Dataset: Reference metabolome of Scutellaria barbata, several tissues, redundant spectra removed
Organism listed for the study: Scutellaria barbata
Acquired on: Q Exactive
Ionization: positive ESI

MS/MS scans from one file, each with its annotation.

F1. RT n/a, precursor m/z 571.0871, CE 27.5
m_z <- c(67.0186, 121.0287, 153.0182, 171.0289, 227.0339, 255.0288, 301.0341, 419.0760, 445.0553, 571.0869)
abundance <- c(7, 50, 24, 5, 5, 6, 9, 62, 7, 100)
annotation <- c("C4H3O+", "C7H5O2+", "C7H5O4+", "C7H7O5+", "C13H7O4+", NA, "C15H9O7+", "C23H15O8+ loss of C7H4O4", "C24H13O9+ loss of C6H6O3", "C30H19O12+ precursor")
Call: Likely formula C30H18O12 ([M+H]+, ion C30H19O12+).

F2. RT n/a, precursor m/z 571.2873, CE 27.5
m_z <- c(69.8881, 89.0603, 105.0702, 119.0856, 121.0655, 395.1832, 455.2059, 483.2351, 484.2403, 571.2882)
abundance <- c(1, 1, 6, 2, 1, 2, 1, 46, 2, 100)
annotation <- c(NA, NA, "C8H9+", "C9H11+", NA, "C22H28NaO5+ loss of C8H16O4", NA, "C26H36NaO7+ loss of C4H8O2", NA, "C30H44NaO9+ precursor")
Call: Likely formula C30H44O9 ([M+Na]+, ion C30H44NaO9+). Class: Prenol lipids.
Possible structures for C30H44O9 [M+Na]+ (probability): C=C1CCC(O)C2C1(C)C(OC(C)=O)C(OC(=O)C(C)C)C(C)(OC(=O)CCC)C2(C)CCC1=CC(=O)OC1 (in silico): 0.05; C=C1CCC(OC(=O)C(C)C)C2C1(C)C(OC(C)=O)C(OC(=O)C(C)C)C1(C)OC3(CCC21C)COC(=O)C3 (in silico): 0.05; C=CC(C)=CCC1(C)C(C)C(O)C(OC(C)=O)C23C(=CC(O)CC12)C(OC(=O)CCC)OC3OC(=O)CCC: 0.04; none of these: 0.86

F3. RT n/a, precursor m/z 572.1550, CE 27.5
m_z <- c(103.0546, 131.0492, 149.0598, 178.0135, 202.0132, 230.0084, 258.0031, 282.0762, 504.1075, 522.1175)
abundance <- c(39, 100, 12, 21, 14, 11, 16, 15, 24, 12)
annotation <- c("C8H7+", "C9H7O+", "C9H9O2+", NA, NA, NA, NA, "C16H12NO4+", "C30H18NO7+ loss of CH8O3", "C30H20NO8+ loss of CH6O2")
Call: Formula only (level 4): C31H25NO10, [M+H]+.

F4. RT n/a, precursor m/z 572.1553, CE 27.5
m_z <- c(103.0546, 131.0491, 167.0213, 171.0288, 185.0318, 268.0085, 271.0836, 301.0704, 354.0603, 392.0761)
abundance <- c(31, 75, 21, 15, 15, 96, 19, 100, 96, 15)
annotation <- c("C8H7+", "C9H7O+", "C7H5NO4+•", "C7H7O5+", "C7H7NO5+•", "C10H6NO8+", "C15H13NO4+•", "C16H13O6+", "C18H12NO7+", "C21H14NO7+ loss of C10H12O3")
Call: Ion C31H26NO10+; neutral C31H25NO10, RDBE 20; structure open.

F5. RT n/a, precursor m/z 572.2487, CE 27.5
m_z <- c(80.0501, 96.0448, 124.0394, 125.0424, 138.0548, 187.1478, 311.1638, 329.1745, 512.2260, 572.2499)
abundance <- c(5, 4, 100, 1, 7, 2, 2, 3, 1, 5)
annotation <- c("C5H6N+", NA, "C6H6NO2+", NA, "C7H8NO2+", NA, NA, NA, NA, "C30H38NO10+ precursor")
Call: The ion is C30H38NO10+.

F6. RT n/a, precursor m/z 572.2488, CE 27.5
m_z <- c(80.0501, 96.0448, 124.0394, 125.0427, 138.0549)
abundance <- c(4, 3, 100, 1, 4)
annotation <- c(NA, NA, "C6H6NO2+", NA, NA)
Call: The ion is C30H38NO10+.

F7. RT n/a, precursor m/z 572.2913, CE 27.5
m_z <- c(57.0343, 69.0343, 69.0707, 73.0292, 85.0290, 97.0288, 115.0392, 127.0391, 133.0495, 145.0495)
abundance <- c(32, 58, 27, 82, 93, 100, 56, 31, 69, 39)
annotation <- c("C3H5O+", "C4H5O+", "C5H9+", "C3H5O2+", "C4H5O2+", "C5H5O2+", "C5H7O3+", "C6H7O3+", "C5H9O4+", "C6H9O4+")
Call: Likely formula C24H42O14 ([M+NH4]+, ion C24H46NO14+).

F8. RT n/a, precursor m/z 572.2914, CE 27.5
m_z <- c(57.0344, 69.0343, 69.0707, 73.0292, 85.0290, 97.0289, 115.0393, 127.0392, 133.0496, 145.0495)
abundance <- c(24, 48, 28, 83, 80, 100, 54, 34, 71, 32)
annotation <- c("C3H5O+", "C4H5O+", "C5H9+", "C3H5O2+", "C4H5O2+", "C5H5O2+", "C5H7O3+", "C6H7O3+", "C5H9O4+", "C6H9O4+")
Call: Likely formula C24H42O14 ([M+NH4]+, ion C24H46NO14+).

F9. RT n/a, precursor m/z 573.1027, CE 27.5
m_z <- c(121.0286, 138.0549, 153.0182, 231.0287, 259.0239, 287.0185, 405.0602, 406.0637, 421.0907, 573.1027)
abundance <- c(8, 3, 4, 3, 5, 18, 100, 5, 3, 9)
annotation <- c("C7H5O2+", NA, "C7H5O4+", NA, "C13H7O6+", NA, "C22H13O8+ loss of C8H8O4", NA, NA, "C30H21O12+ precursor")
Call: Likely formula C30H20O12 ([M+H]+, ion C30H21O12+).

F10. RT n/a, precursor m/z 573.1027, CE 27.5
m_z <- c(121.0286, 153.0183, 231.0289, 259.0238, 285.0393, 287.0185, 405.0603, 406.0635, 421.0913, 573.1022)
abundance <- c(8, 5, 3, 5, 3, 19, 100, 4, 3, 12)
annotation <- c("C7H5O2+", "C7H5O4+", NA, "C13H7O6+", NA, NA, "C22H13O8+ loss of C8H8O4", NA, NA, "C30H21O12+ precursor")
Call: Likely formula C30H20O12 ([M+H]+, ion C30H21O12+).

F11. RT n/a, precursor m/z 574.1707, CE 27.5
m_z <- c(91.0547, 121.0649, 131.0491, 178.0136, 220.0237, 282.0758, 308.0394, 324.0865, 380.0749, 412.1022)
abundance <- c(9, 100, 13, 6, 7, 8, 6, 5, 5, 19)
annotation <- c("C7H7+", "C8H9O+", "C9H7O+", NA, "C10H6NO5+", "C16H12NO4+", NA, "C18H14NO5+", NA, "C21H18NO8+ loss of C10H10O2")
Call: Level 4: C31H27NO10 | [M+H]+.

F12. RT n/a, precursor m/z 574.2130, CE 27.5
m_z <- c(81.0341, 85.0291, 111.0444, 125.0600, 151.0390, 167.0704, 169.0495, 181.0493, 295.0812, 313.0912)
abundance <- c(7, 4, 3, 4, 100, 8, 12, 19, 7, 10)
annotation <- c("C5H5O+", NA, NA, "C7H9O2+", "C8H7O3+", "C9H11O3+", "C8H9O4+", "C9H9O4+", "C14H15O7+", "C14H17O8+")
Call: Likely formula C25H32O14 ([M+NH4]+, ion C25H36NO14+).

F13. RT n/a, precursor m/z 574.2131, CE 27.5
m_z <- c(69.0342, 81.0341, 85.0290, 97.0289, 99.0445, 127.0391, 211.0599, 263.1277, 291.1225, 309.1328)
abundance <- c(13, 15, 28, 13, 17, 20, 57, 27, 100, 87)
annotation <- c("C4H5O+", "C5H5O+", "C4H5O2+", "C5H5O2+", "C5H7O2+", "C6H7O3+", "C10H11O5+", "C15H19O4+", "C16H19O5+", "C16H21O6+")
Call: Ion formula probably C25H36NO14+.

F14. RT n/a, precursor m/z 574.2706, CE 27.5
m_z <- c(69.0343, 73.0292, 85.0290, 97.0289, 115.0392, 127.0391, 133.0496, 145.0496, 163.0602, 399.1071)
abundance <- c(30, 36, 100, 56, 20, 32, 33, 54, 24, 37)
annotation <- c("C4H5O+", "C3H5O2+", "C4H5O2+", "C5H5O2+", "C5H7O3+", "C6H7O3+", "C5H9O4+", "C6H9O4+", "C6H11O5+", NA)
Call: Likely formula C23H40O15 ([M+NH4]+, ion C23H44NO15+).

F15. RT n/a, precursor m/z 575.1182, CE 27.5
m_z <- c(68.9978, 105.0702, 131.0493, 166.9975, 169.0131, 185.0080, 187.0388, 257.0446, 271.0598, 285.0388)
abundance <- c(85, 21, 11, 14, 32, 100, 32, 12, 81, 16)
annotation <- c("C3HO2+", "C8H9+", "C9H7O+", NA, "C7H5O5+", "C7H5O6+", "C11H7O3+", "C14H9O5+", "C15H11O5+", "C15H9O6+")
Call: Likely formula C30H22O12 ([M+H]+, ion C30H23O12+).

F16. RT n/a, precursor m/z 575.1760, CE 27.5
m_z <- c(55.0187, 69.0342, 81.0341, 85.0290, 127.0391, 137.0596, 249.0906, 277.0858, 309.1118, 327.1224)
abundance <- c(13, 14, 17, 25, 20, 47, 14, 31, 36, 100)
annotation <- c("C3H3O+", "C4H5O+", "C5H5O+", "C4H5O2+", "C6H7O3+", "C8H9O2+", "C17H13O2+", "C18H13O3+", "C19H17O4+", "C19H19O5+")
Call: Ion formula probably C28H31O13+.

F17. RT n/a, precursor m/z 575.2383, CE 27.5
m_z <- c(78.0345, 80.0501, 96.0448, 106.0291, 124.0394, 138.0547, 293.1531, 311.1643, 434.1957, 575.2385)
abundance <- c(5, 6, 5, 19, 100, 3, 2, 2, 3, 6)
annotation <- c("C5H4N+", "C5H6N+", "C5H6NO+", "C6H4NO+", "C6H6NO2+", NA, NA, NA, NA, "C32H35N2O8+ precursor")
Call: The ion is C32H35N2O8+.

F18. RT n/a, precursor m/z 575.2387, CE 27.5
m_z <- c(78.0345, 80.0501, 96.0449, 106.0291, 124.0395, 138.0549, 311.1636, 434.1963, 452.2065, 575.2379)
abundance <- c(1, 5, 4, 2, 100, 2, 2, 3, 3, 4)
annotation <- c(NA, "C5H6N+", NA, NA, "C6H6NO2+", NA, NA, NA, NA, "C32H35N2O8+ precursor")
Call: Likely formula C32H34N2O8 ([M+H]+, ion C32H35N2O8+).

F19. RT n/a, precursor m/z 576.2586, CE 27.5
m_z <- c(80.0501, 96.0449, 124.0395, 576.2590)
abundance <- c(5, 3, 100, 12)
annotation <- c("C5H6N+", NA, "C6H6NO2+", "C33H38NO8+ precursor")
Call: The ion is C33H38NO8+.

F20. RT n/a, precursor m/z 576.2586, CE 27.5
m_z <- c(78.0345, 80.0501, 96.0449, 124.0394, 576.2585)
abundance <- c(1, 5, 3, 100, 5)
annotation <- c(NA, "C5H6N+", NA, "C6H6NO2+", "C33H38NO8+ precursor")
Call: The ion is C33H38NO8+.
